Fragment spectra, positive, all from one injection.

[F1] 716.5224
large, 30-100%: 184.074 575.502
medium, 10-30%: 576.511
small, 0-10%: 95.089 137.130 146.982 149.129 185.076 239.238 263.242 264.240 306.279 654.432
The ion is C39H75NO8P+. Likely class: Glycerophospholipids. RT = 7.8 min.
Peak formulas, by exact mass: m/z 239.238 C16H31O+; m/z 306.279 C20H36NO+; m/z 575.502 C37H67O4+; m/z 576.511 C33H71NO4P+

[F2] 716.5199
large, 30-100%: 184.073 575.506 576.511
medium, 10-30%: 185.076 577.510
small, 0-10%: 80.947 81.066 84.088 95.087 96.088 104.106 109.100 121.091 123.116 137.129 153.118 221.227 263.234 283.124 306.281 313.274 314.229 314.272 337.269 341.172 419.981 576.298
The ion is C39H75NO8P+. Likely class: Glycerophospholipids. RT = 8.3 min.
Peak formulas, by exact mass: m/z 104.106 C5H14NO+; m/z 109.100 C8H13+; m/z 123.116 C9H15+; m/z 306.281 C20H36NO+; m/z 313.274 C19H37O3+; m/z 575.506 C37H67O4+

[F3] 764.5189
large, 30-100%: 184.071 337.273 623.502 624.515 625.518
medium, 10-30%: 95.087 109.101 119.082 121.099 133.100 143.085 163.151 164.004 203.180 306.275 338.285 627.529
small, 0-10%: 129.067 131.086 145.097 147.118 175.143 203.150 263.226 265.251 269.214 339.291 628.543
The ion is C43H75NO8P+. Likely class: Glycerophospholipids. RT = 9.5 min.
Peak formulas, by exact mass: m/z 95.087 C7H11+; m/z 109.101 C8H13+; m/z 131.086 C10H11+; m/z 133.100 C10H13+; m/z 143.085 C11H11+; m/z 203.180 C15H23+; m/z 265.251 C18H33O+; m/z 337.273 C21H37O3+; m/z 338.285 C24H36N+; m/z 623.502 C41H67O4+; m/z 625.518 C41H69O4+

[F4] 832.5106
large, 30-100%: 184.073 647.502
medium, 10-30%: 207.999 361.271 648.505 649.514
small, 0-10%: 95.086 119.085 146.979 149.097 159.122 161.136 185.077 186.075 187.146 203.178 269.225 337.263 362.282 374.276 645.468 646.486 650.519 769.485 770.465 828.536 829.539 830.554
Likely formula C46H74NO10P ([M+H]+, ion C46H75NO10P+). Likely class: Glycerophospholipids. RT = 13.2 min.
Peak formulas, by exact mass: m/z 119.085 C9H11+; m/z 203.178 C15H23+; m/z 207.999 C5H7NO6P+; m/z 269.225 C20H29+; m/z 361.271 C23H37O3+

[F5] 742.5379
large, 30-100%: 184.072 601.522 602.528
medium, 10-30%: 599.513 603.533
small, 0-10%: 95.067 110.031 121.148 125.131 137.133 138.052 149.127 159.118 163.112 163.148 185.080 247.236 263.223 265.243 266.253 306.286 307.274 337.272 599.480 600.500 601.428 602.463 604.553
The ion is C41H77NO8P+. Likely class: Glycerophospholipids. RT = 8.2 min.
Peak formulas, by exact mass: m/z 137.133 C10H17+; m/z 159.118 C12H15+; m/z 163.112 C11H15O+; m/z 163.148 C12H19+; m/z 185.080 C9H13O4+; m/z 263.223 C14H31O4+; m/z 337.272 C21H37O3+; m/z 599.480 C35H68O5P+; m/z 599.513 C36H72O4P+; m/z 600.500 C38H66NO4+; m/z 601.522 C39H69O4+

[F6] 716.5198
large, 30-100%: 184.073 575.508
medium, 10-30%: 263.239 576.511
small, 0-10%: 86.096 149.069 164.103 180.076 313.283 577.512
The ion is C39H75NO8P+. Likely class: Glycerophospholipids. RT = 8.9 min.
Peak formulas, by exact mass: m/z 86.096 C5H12N+; m/z 263.239 C18H31O+

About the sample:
Source: Mus musculus
Acquired on: maXis
Study design: Blood samples from antibiotic-treated mice were profiled by mass spectrometry.
Sample: material: blood; method: maXis qTOF
Dataset: Antibiotic Mice blood 2.11.19
